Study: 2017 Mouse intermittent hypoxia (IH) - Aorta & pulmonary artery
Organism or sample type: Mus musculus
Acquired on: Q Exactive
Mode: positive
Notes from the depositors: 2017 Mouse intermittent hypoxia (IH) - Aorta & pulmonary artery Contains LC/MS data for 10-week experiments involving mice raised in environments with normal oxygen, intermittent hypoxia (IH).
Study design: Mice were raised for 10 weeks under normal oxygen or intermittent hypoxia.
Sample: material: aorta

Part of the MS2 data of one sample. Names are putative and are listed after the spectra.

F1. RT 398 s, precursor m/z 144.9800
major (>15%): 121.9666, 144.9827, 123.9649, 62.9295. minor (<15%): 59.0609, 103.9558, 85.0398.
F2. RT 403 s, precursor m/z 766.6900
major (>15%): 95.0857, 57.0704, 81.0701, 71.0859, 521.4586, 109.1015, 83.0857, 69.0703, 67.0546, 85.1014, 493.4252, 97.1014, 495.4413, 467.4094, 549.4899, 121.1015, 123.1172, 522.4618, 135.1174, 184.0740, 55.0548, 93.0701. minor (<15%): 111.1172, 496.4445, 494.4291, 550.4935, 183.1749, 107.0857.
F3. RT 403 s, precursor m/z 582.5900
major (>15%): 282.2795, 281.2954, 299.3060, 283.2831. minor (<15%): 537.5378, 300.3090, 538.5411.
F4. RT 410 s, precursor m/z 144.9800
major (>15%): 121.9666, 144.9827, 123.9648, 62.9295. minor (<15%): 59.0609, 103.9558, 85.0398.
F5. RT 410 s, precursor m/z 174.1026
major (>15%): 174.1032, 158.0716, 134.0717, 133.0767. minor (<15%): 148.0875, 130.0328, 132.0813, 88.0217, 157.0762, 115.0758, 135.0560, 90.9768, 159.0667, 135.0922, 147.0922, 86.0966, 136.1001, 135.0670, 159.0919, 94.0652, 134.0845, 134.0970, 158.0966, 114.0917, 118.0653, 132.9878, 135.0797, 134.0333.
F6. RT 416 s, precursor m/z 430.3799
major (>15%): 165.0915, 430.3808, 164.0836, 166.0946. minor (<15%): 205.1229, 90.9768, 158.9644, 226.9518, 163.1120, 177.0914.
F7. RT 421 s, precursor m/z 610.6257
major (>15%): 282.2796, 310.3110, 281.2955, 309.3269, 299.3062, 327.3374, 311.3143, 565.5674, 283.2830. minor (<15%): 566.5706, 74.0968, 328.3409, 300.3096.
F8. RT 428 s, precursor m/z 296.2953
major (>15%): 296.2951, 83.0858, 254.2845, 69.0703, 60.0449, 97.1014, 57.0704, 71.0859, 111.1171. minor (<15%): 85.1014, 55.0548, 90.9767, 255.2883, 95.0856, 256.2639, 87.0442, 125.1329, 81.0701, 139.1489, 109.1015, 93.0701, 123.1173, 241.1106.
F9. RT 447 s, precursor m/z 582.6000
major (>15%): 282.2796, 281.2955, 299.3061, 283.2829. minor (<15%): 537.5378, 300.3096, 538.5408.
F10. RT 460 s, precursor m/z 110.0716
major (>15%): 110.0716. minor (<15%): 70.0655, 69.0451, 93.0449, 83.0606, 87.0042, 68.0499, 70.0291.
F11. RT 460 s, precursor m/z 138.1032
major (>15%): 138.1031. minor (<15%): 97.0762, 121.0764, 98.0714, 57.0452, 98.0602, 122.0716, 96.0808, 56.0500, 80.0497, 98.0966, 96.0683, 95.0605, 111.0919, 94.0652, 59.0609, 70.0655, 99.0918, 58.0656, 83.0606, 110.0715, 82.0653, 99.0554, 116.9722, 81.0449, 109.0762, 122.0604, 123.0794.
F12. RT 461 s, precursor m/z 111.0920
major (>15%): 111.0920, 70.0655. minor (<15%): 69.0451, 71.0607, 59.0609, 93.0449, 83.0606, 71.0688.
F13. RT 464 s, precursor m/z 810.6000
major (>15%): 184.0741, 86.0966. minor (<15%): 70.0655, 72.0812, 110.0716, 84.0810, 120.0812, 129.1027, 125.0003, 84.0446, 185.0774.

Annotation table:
F1 (144.9800): No confident match or formula.
F2 (766.6900): Level 3: TG 44:1 | C47H88O6 | [M+NH4]+.
Assigned peaks: m/z 55.0548 C4H7+; m/z 57.0704 C4H9+; m/z 67.0546 C5H7+; m/z 69.0703 C5H9+; m/z 71.0859 C5H11+; m/z 81.0701 C6H9+; m/z 83.0857 C6H11+; m/z 85.1014 C6H13+; m/z 93.0701 C7H9+; m/z 95.0857 C7H11+; m/z 97.1014 C7H13+; m/z 107.0857 C8H11+; m/z 109.1015 C8H13+; m/z 111.1172 C8H15+; m/z 121.1015 C9H13+; m/z 123.1172 C9H15+; m/z 135.1174 C10H15+; m/z 183.1749 C12H23O+; m/z 467.4094 C29H55O4+; m/z 493.4252 C31H57O4+; m/z 495.4413 C31H59O4+; m/z 521.4586 C33H61O4+; m/z 549.4899 C35H65O4+
F3 (582.5900): Unassigned.
F4 (144.9800): Unassigned.
F5 (174.1026): Ion formula probably C10H12N3+. Another ion of the same compound would help confirm this.
Assigned peaks: m/z 94.0652 C6H8N+ (C4H4N2 lost); m/z 118.0653 C8H8N+ (C2H4N2 lost); m/z 132.0813 C9H10N+ (CH2N2 lost); m/z 133.0767 C8H9N2+ (C2H3N lost); m/z 134.0717 C7H8N3+ (C3H4 lost); m/z 134.0845 C8H10N2+•; m/z 134.0970 C9H12N+ (CN2 lost); m/z 135.0922 C8H11N2+ (C2HN lost); m/z 147.0922 C9H11N2+ (HCN lost); m/z 148.0875 C8H10N3+ (C2H2 lost); m/z 157.0762 C10H9N2+ (NH3 lost); m/z 158.0716 C9H8N3+ (CH4 lost); m/z 174.1032 C10H12N3+ precursor
F6 (430.3799): No confident match or formula.
F7 (610.6257): Composition C38H80N3O2+; not identified further. Another ion of the same compound would help confirm this.
Assigned peaks: m/z 74.0968 C4H12N+; m/z 281.2955 C18H37N2+; m/z 282.2796 C18H36NO+; m/z 299.3062 C18H39N2O+; m/z 309.3269 C20H41N2+; m/z 310.3110 C20H40NO+; m/z 327.3374 C20H43N2O+; m/z 565.5674 C36H73N2O2+ (C2H7N lost)
F8 (296.2953): Composition C19H38NO+; not identified further.
Assigned peaks: m/z 55.0548 C4H7+; m/z 57.0704 C4H9+; m/z 60.0449 C2H6NO+; m/z 69.0703 C5H9+; m/z 71.0859 C5H11+; m/z 81.0701 C6H9+; m/z 83.0858 C6H11+; m/z 85.1014 C6H13+; m/z 93.0701 C7H9+; m/z 95.0856 C7H11+; m/z 97.1014 C7H13+; m/z 109.1015 C8H13+; m/z 111.1171 C8H15+; m/z 123.1173 C9H15+; m/z 125.1329 C9H17+; m/z 139.1489 C10H19+; m/z 254.2845 C17H36N+ (C2H2O lost); m/z 256.2639 C16H34NO+ (C3H4 lost); m/z 296.2951 C19H38NO+ precursor
F9 (582.6000): Not annotated.
F10 (110.0716): Composition C5H8N3+; not identified further.
Assigned peaks: m/z 68.0499 C4H6N+ (CH2N2 lost); m/z 69.0451 C3H5N2+ (C2H3N lost); m/z 70.0655 C4H8N+ (CN2 lost); m/z 83.0606 C4H7N2+ (HCN lost); m/z 93.0449 C5H5N2+ (NH3 lost); m/z 110.0716 C5H8N3+ precursor
F11 (138.1032): Composition C7H12N3+; not identified further.
Assigned peaks: m/z 56.0500 C3H6N+ (C4H6N2 lost); m/z 57.0452 C2H5N2+ (C5H7N lost); m/z 58.0656 C3H8N+ (C4H4N2 lost); m/z 59.0609 C2H7N2+ (C5H5N lost); m/z 70.0655 C4H8N+ (C3H4N2 lost); m/z 80.0497 C5H6N+ (C2H6N2 lost); m/z 81.0449 C4H5N2+ (C3H7N lost); m/z 82.0653 C5H8N+ (C2H4N2 lost); m/z 83.0606 C4H7N2+ (C3H5N lost); m/z 94.0652 C6H8N+ (CH4N2 lost); m/z 95.0605 C5H7N2+ (C2H5N lost); m/z 96.0808 C6H10N+ (CH2N2 lost); m/z 97.0762 C5H9N2+ (C2H3N lost); m/z 98.0714 C4H8N3+ (C3H4 lost); m/z 98.0966 C6H12N+ (CN2 lost); m/z 99.0918 C5H11N2+ (C2HN lost); m/z 109.0762 C6H9N2+ (CH3N lost); m/z 110.0715 C5H8N3+ (C2H4 lost); m/z 111.0919 C6H11N2+ (HCN lost); m/z 121.0764 C7H9N2+ (NH3 lost); m/z 122.0716 C6H8N3+ (CH4 lost); m/z 138.1031 C7H12N3+ precursor
F12 (111.0920): Composition C6H11N2+; not identified further.
Assigned peaks: m/z 59.0609 C2H7N2+ (C4H4 lost); m/z 69.0451 C3H5N2+ (C3H6 lost); m/z 70.0655 C4H8N+ (C2H3N lost); m/z 71.0607 C3H7N2+ (C3H4 lost); m/z 83.0606 C4H7N2+ (C2H4 lost); m/z 111.0920 C6H11N2+ precursor
F13 (810.6000): [M+H]+ of PC 38:4, C46H84NO8P (rule-based lipid annotation).
Assigned peaks: m/z 70.0655 C4H8N+; m/z 72.0812 C4H10N+; m/z 84.0446 C4H6NO+; m/z 84.0810 C5H10N+; m/z 86.0966 C5H12N+; m/z 120.0812 C8H10N+; m/z 125.0003 C2H6O4P+; m/z 184.0741 C5H15NO4P+
